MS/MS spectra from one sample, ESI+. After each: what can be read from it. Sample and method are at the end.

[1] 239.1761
large, over 50%	123.1171 [C9H15+], 166.0865 [C9H12NO2+ loss of C4H11N], 239.1760 [C13H23N2O2+ precursor]
medium, 10 to 50%	81.0702 [C6H9+]
small, up to 10%	54.0794, 55.9349, 59.9370, 63.9965, 169.0251, 225.2136
Interpretation: Likely formula C13H22N2O2 ([M+H]+, ion C13H23N2O2+). RT = 2.5 min.
Possible structures for C13H22N2O2 [M+H]+ (probability): 1-(2,2,6,6-tetramethylpiperidin-4-yl)pyrrolidine-2,5-dione, CC1(C)CC(N2C(=O)CCC2=O)CC(C)(C)N1 (0.49); 1-(2,2,6,6-tetramethylpiperidin-4-yl)pyrrolidine-2,4-dione, CC1(C)CC(N2CC(=O)CC2=O)CC(C)(C)N1 (0.12); 3-(2,2,6,6-tetramethylpiperidin-4-yl)pyrrolidine-2,5-dione, CC1(C)CC(C2CC(=O)NC2=O)CC(C)(C)N1 (0.04); other (0.35)

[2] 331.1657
large, over 50%	120.0808 [C8H10N+], 166.0864 [C9H12NO2+]
medium, 10 to 50%	84.0807 [C5H10N+], 129.1018 [C6H13N2O+]
small, up to 10%	50.9584, 67.0072, 72.0806 [C4H10N+], 103.0545 [C8H7+], 218.1503, 226.7960
Interpretation: The ion is C18H23N2O4+. Likely class: Carboxylic acids and derivatives. RT = 2.0 min

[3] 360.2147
large, over 50%	86.0968 [C5H12N+]
medium, 10 to 50%	72.0811 [C4H10N+], 148.0611 [C5H10NO4+], 185.1657 [C10H21N2O+], 213.1607 [C11H21N2O2+]
small, up to 10%	69.0702 [C5H9+], 247.1298 [C10H19N2O5+]
Interpretation: Likely formula C16H29N3O6 ([M+H]+, ion C16H30N3O6+). Likely class: Polypeptides. RT = 3.1 min.
Possible structures for C16H29N3O6 [M+H]+ (probability): Ile-Val-Glu, CCC(C)C(N)C(=O)NC(C(=O)NC(CCC(=O)O)C(=O)O)C(C)C (0.48); Leu-Val-Glu, CC(C)CC(N)C(=O)NC(C(=O)NC(CCC(=O)O)C(=O)O)C(C)C (0.06); Val-Ile-Glu, CCC(C)C(NC(=O)C(N)C(C)C)C(=O)NC(CCC(=O)O)C(=O)O (0.04); other (0.42)

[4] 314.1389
large, over 50%	268.0966 [C16H14NO3+ loss of C2H6O]
medium, 10 to 50%	212.1065 [C14H14NO+], 286.1077 [C16H16NO4+ loss of C2H4]
small, up to 10%	184.1120 [C13H14N+]
Interpretation: [M+H]+ of C18H19NO4: Coumarin 314, CCOC(=O)c1cc2cc3c4c(c2oc1=O)CCCN4CCC3, or an isomer much like it. Likely class: Coumarins and derivatives. RT = 1.7 min.
Possible structures for C18H19NO4 [M+H]+ (probability): Coumarin 314, CCOC(=O)c1cc2cc3c4c(c2oc1=O)CCCN4CCC3 (0.45); other (0.55)

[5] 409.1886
large, over 50%	146.0607 [C9H8NO+], 188.0714 [C11H10NO2+], 205.0980 [C11H13N2O2+]
medium, 10 to 50%	118.0657 [C8H8N+]
small, up to 10%	132.0812 [C9H10N+], 144.0812 [C10H10N+], 159.0926 [C10H11N2+], 170.0607 [C11H8NO+]
Interpretation: The ion is C22H25N4O4+. Likely class: Indoles and derivatives. RT = 3.1 min

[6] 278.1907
large, over 50%	278.1899 [C20H24N+ precursor]
medium, 10 to 50%	84.0807 [C5H10N+], 91.0542 [C7H7+], 105.0699 [C8H9+], 117.0697 [C9H9+], 191.0854 [C15H11+ loss of C5H13N], 218.1089 [C17H14+•], 233.1322 [C18H17+ loss of C2H7N]
small, up to 10%	58.0654 [C3H8N+], 108.1374, 129.0692 [C10H9+], 155.0860 [C12H11+], 201.0464, 206.9990
Interpretation: The ion is C20H24N+. Likely class: Dibenzocycloheptenes. RT = 2.1 min

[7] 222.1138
large, over 50%	222.1134 [C12H16NO3+ precursor]
medium, 10 to 50%	58.0655 [C3H8N+], 91.0547 [C7H7+], 119.0500 [C8H7O+], 135.0446 [C8H7O2+ loss of C4H9NO], 163.0394 [C9H7O3+ loss of C3H9N], 178.1231 [C11H16NO+ loss of CO2]
small, up to 10%	60.0811 [C3H10N+], 107.0494 [C7H7O+], 118.0419 [C8H6O+•], 153.9799
Interpretation: The ion is C12H16NO3+. RT = 2.9 min

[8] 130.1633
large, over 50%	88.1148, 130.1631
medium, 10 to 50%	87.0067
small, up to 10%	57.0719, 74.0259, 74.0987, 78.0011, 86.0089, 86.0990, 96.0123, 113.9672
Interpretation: No annotation. RT = 7.9 min

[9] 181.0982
large, over 50%	138.0920 [C8H12NO+ loss of HNCO]
medium, 10 to 50%	93.0703 [C7H9+ loss of C2H4N2O2], 110.0969 [C7H12N+ loss of C2HNO2], 164.0710 [C9H10NO2+ loss of NH3]
small, up to 10%	91.0547, 95.0732, 120.0812 [C8H10N+ loss of CH3NO2], 181.0978 [C9H13N2O2+ precursor]
Interpretation: The ion is C9H13N2O2+. RT = 3.0 min

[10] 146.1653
large, over 50%	72.0807 [C4H10N+ from *CCCCN]
medium, 10 to 50%	112.1121, 129.1385 [C7H17N2+ loss of NH3], 146.1652 [C7H20N3+ precursor]
small, up to 10%	58.0653 [C3H8N+ loss of C4H12N2], 75.0916 [C3H11N2+ loss of C4H9N], 84.0807, 118.0647, 118.9673
Interpretation: spermidine, C7H19N3, [M+H]+, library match (level 2). SMILES C(N)CCNCCCCN. Compound class: Organic nitrogen compounds / Organonitrogen compounds. RT = 1.3 min

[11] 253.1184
large, over 50%	136.0756 [C8H10NO+], 182.0811 [C9H12NO3+ loss of C3H5NO]
medium, 10 to 50%	119.0491 [C8H7O+], 123.0442 [C7H7O2+], 165.0546 [C9H9O3+ loss of C3H8N2O], 207.1125 [C11H15N2O2+ loss of CH2O2], 253.1174 [C12H17N2O4+ precursor]
small, up to 10%	57.0699, 91.0546 [C7H7+], 120.0811 [C8H10N+], 147.0439 [C9H7O2+], 156.8508, 226.0523, 241.1780
Interpretation: Likely formula C12H16N2O4 ([M+H]+, ion C12H17N2O4+). Likely class: Carboxylic acids and derivatives. RT = 1.3 min.
Possible structures for C12H16N2O4 [M+H]+ (probability): CC(N)C(=O)NC(Cc1ccc(O)cc1)C(=O)O (0.50); CNCC(=O)NC(Cc1ccc(O)cc1)C(=O)O (0.03); other (0.47)

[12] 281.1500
large, over 50%	72.0808 [C4H10N+ valine immonium]
medium, 10 to 50%	55.0545 [C4H7+], 182.0811 [C9H12NO3+ from *NC(Cc1ccc(O)cc1)C(=O)O]
small, up to 10%	83.9627, 136.0758 [C8H10NO+ tyrosine immonium], 165.0549 [C9H9O3+ from *C(Cc1ccc(O)cc1)C(=O)O], 248.8313, 281.1508 [C14H21N2O4+ precursor]
Interpretation: [M+H]+ of Val-Tyr (C14H20N2O4); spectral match. CC(C)C(N)C(=O)NC(Cc1ccc(O)cc1)C(=O)O. Compound class: Organic acids and derivatives > Carboxylic acids and derivatives. RT = 2.2 min

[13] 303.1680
large, over 50%	86.0969 [C5H12N+], 102.0918 [C5H12NO+]
medium, 10 to 50%	87.0557 [C3H7N2O+], 110.0243 [C5H4NO2+], 127.0506 [C5H7N2O2+], 132.1025 [C6H14NO2+], 144.0775 [C5H10N3O2+], 172.0728, 189.1243 [C8H17N2O3+], 223.1085 [C11H15N2O3+ loss of CH8N2O2], 226.8944, 240.1362, 269.1137, 285.1571 [C12H21N4O4+ loss of H2O]
Interpretation: Likely formula C12H22N4O5 ([M+H]+, ion C12H23N4O5+). RT = 3.1 min

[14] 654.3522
large, over 50%	337.0335, 581.2598 [C25H42N4NaO8S+ loss of C4H11N], 637.3243 [C29H50N4NaO8S+ loss of NH3]
medium, 10 to 50%	57.0719, 83.0517, 147.1213, 393.0978 [C17H22NaO7S+], 469.1309, 525.1956
small, up to 10%	91.0571 [C4H11S+], 141.0741, 175.0207, 227.0533, 239.0538
Interpretation: Formula C29H53N5O8S ([M+Na]+), rings plus double bonds: 6. No structure assigned. RT = 8.6 min

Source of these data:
Source: Mus musculus
Mass spectrometer: Q Exactive
Study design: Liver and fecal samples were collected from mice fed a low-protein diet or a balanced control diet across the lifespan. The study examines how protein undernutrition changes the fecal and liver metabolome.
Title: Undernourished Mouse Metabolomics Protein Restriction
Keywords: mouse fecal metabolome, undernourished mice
